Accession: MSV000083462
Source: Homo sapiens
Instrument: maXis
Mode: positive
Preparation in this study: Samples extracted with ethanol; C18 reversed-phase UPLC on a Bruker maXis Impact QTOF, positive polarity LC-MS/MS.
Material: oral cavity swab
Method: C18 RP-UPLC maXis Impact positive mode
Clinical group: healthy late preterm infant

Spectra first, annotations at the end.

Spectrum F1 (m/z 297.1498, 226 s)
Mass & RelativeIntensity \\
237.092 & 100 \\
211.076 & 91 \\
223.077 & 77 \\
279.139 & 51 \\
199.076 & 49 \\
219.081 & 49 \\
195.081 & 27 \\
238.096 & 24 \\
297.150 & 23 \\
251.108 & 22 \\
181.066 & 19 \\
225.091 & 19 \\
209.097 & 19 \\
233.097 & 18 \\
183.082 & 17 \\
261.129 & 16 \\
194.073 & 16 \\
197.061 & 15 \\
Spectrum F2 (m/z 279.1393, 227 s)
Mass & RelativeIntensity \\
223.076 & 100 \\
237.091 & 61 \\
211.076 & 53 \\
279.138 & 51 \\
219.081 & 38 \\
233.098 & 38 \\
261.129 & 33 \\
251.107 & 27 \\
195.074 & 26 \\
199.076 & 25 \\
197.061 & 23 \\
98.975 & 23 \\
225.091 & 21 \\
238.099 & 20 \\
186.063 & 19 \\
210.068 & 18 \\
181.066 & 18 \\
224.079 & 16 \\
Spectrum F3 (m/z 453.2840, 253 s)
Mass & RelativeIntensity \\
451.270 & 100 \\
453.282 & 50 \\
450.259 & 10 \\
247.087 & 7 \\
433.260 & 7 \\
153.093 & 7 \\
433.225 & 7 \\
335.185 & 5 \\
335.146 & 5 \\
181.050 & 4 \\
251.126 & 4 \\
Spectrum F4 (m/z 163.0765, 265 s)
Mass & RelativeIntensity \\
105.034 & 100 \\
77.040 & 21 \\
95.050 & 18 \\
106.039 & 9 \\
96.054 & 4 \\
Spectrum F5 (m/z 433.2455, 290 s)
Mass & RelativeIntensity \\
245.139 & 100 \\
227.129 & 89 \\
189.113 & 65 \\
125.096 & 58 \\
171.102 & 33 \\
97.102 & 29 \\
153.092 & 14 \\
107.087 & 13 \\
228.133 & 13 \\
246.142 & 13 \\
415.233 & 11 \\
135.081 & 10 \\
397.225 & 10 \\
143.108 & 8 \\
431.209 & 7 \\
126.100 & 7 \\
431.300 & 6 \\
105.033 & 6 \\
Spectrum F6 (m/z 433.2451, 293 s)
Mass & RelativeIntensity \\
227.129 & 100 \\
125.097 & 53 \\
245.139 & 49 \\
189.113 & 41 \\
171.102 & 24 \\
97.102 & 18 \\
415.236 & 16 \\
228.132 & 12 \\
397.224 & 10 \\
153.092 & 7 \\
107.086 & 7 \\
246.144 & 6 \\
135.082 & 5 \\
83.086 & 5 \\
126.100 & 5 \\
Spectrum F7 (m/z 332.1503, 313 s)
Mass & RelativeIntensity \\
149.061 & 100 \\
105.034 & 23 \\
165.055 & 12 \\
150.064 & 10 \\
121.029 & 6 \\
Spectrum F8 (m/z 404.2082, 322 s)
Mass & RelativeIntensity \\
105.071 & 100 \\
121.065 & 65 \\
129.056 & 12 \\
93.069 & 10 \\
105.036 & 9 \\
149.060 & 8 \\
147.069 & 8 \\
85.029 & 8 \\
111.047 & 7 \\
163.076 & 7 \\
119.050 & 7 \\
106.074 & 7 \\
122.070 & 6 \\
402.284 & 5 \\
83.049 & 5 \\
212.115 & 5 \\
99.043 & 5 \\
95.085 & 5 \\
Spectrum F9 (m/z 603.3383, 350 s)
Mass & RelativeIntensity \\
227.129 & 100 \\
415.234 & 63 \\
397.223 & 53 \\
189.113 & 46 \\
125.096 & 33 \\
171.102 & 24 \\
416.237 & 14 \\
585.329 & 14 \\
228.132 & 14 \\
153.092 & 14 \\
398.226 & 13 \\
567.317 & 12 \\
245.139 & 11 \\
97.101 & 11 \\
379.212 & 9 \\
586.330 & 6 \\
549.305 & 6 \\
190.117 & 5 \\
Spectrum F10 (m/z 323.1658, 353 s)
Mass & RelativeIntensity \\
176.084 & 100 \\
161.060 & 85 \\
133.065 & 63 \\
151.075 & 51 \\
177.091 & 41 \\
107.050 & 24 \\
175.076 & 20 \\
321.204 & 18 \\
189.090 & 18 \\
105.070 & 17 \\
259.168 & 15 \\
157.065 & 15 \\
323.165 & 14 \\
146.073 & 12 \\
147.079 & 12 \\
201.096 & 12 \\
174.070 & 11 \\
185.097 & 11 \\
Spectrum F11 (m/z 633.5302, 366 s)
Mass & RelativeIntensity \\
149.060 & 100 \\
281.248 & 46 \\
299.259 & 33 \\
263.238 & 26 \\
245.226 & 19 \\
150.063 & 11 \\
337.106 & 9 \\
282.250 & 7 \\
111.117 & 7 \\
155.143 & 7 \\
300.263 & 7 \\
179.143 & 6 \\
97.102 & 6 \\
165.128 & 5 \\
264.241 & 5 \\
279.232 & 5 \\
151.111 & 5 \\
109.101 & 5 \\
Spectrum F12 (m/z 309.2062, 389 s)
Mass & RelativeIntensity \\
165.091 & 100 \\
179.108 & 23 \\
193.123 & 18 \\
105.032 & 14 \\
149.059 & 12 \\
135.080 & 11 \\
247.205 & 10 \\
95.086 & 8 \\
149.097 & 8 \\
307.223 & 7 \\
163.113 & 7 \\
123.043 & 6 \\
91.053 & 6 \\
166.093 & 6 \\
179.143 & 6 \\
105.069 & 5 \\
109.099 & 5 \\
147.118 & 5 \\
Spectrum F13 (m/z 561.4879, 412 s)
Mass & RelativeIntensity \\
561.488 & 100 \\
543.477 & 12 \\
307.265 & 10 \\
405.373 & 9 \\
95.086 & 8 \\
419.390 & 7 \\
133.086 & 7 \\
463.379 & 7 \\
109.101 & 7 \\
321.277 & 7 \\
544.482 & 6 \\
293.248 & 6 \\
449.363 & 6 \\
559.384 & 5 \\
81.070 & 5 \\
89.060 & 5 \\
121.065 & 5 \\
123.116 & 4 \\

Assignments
F1 (297.1498): Ion formula C19H21O3+; adduct and structure open. Confidence 1.00.
Fragment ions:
181.066: C13H9O+
194.073: C14H10O+•
195.081: C14H11O+
197.061: C13H9O2+
199.076: C13H11O2+ (C6H10O lost)
209.097: C15H13O+ (C4H8O2 lost)
211.076: C14H11O2+ (C5H10O lost)
219.081: C16H11O+ (C3H10O2 lost)
223.077: C15H11O2+ (C4H10O lost)
225.091: C15H13O2+ (C4H8O lost)
233.097: C17H13O+ (C2H8O2 lost)
237.092: C16H13O2+ (C3H8O lost)
251.108: C17H15O2+ (C2H6O lost)
261.129: C19H17O+ (2 H2O lost)
279.139: C19H19O2+ (H2O lost)
297.150: C19H21O3+ (precursor)
F2 (279.1393): Ion formula C19H19O2+; adduct and structure open.
Fragment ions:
181.066: C13H9O+ (C6H10O lost)
197.061: C13H9O2+ (C6H10 lost)
199.076: C13H11O2+ (C6H8 lost)
210.068: C14H10O2+•
211.076: C14H11O2+ (C5H8 lost)
219.081: C16H11O+ (C3H8O lost)
223.076: C15H11O2+ (C4H8 lost)
225.091: C15H13O2+ (C4H6 lost)
237.091: C16H13O2+ (C3H6 lost)
238.099: C16H14O2+•
251.107: C17H15O2+ (C2H4 lost)
261.129: C19H17O+ (H2O lost)
279.138: C19H19O2+ (precursor)
F3 (453.2840): Not annotated.
F4 (163.0765): Ion formula C10H11O2+; adduct and structure open.
Fragment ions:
95.050: C6H7O+ (C4H4O lost)
105.034: C7H5O+ (C3H6O lost)
Possible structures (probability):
0.20 Allyl benzoate, C=CCOC(=O)c1ccccc1 as [M+H]+
0.11 Benzoylacetone, CC(=O)CC(=O)c1ccccc1 as [M+H]+
0.06 3-hydroxypropyl benzoate, O=C(OCCCO)c1ccccc1 as [M+H-H2O]+
0.63 none of these
F5 (433.2455): Ion formula probably C21H37O9+.
Fragment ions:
97.102: C7H13+
105.033: C7H5O+
125.096: C8H13O+
135.081: C9H11O+
171.102: C9H15O3+
189.113: C9H17O4+
227.129: C12H19O4+
245.139: C12H21O5+
415.233: C21H35O8+ (H2O lost)
F6 (433.2451): Ion formula probably C21H37O9+.
Fragment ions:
83.086: C6H11+
97.102: C7H13+
107.086: C8H11+
125.097: C8H13O+
153.092: C9H13O2+
171.102: C9H15O3+
189.113: C9H17O4+
227.129: C12H19O4+
245.139: C12H21O5+
397.224: C21H33O7+ (2 H2O lost)
F7 (332.1503): Diethylene glycol dibenzoate, O=C(OCCOCCOC(=O)c1ccccc1)c1ccccc1; C18H18O5, [M+NH4]+. No standard was run.
Fragment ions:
105.034: C7H5O+ benzoyl
149.061: C9H9O2+ (piece *CCOC(=O)c1ccccc1)
165.055: C9H9O3+ (piece *OCCOC(=O)c1ccccc1)
Possible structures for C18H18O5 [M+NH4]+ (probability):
0.97 Diethylene glycol dibenzoate, O=C(OCCOCCOC(=O)c1ccccc1)c1ccccc1
0.03 none of these
F8 (404.2082): Ion C22H30NO6+, likely [M+NH4]+ of C22H26O6; structure open.
Fragment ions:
83.049: C5H7O+
85.029: C4H5O2+
95.085: C7H11+
99.043: C5H7O2+
105.071: C8H9+
119.050: C8H7O+
121.065: C8H9O+
149.060: C9H9O2+
Possible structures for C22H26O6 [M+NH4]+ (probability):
0.47 Cc1ccc(C2OC3COC(c4ccc(C)cc4)OC3C(C(O)CO)O2)cc1
0.09 Cc1ccc(C2OCC(C(O)C(O)C3COC(c4ccc(C)cc4)O3)O2)cc1
0.04 Cc1ccccc1C1OC2COC(c3ccccc3C)OC2C(C(O)CO)O1
0.03 Cc1ccc(C2OCC(C3OC(c4ccc(C)cc4)OC3C(O)CO)O2)cc1
0.37 none of these
F9 (603.3383): Ion formula probably C30H51O12+.
Fragment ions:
97.101: C7H13+
125.096: C8H13O+
153.092: C9H13O2+
171.102: C9H15O3+
189.113: C9H17O4+
227.129: C12H19O4+
245.139: C12H21O5+
379.212: C21H31O6+
397.223: C21H33O7+
415.234: C21H35O8+
549.305: C30H45O9+ (3 H2O lost)
567.317: C30H47O10+ (2 H2O lost)
585.329: C30H49O11+ (H2O lost)
F10 (323.1658): Ion formula C21H23O3+; adduct and structure open. Confidence 0.94.
Fragment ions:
105.070: C8H9+
107.050: C7H7O+
133.065: C9H9O+
146.073: C10H10O+•
147.079: C10H11O+
151.075: C9H11O2+
157.065: C11H9O+
161.060: C10H9O2+
175.076: C11H11O2+
176.084: C11H12O2+•
177.091: C11H13O2+
185.097: C13H13O+
323.165: C21H23O3+ (precursor)
F11 (633.5302): Ion formula C36H73O8+; adduct and structure open. Confidence 0.99.
Fragment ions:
97.102: C7H13+
109.101: C8H13+
111.117: C8H15+
149.060: C9H9O2+
151.111: C10H15O+
155.143: C10H19O+
165.128: C11H17O+
179.143: C12H19O+
245.226: C18H29+
263.238: C18H31O+
279.232: C18H31O2+
281.248: C18H33O2+
299.259: C18H35O3+
F12 (309.2062): Ion C18H29O4+, likely [M+H]+ of C18H28O4; structure open.
Fragment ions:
91.053: C7H7+
95.086: C7H11+
105.032: C7H5O+
105.069: C8H9+
123.043: C7H7O2+
135.080: C9H11O+
147.118: C11H15+
149.059: C9H9O2+
163.113: C11H15O+
165.091: C10H13O2+
179.108: C11H15O2+
179.143: C12H19O+
193.123: C12H17O2+
247.205: C17H27O+ (CH2O3 lost)
F13 (561.4879): Ion formula C36H65O4+; adduct and structure open. Confidence 0.99.
Fragment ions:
81.070: C6H9+
95.086: C7H11+
109.101: C8H13+
121.065: C8H9O+
123.116: C9H15+
293.248: C19H33O2+
307.265: C20H35O2+
321.277: C21H37O2+
405.373: C27H49O2+
419.390: C28H51O2+
449.363: C28H49O4+
463.379: C29H51O4+ (C7H14 lost)
543.477: C36H63O3+ (H2O lost)
544.482: C36H64O3+•
561.488: C36H65O4+ (precursor)
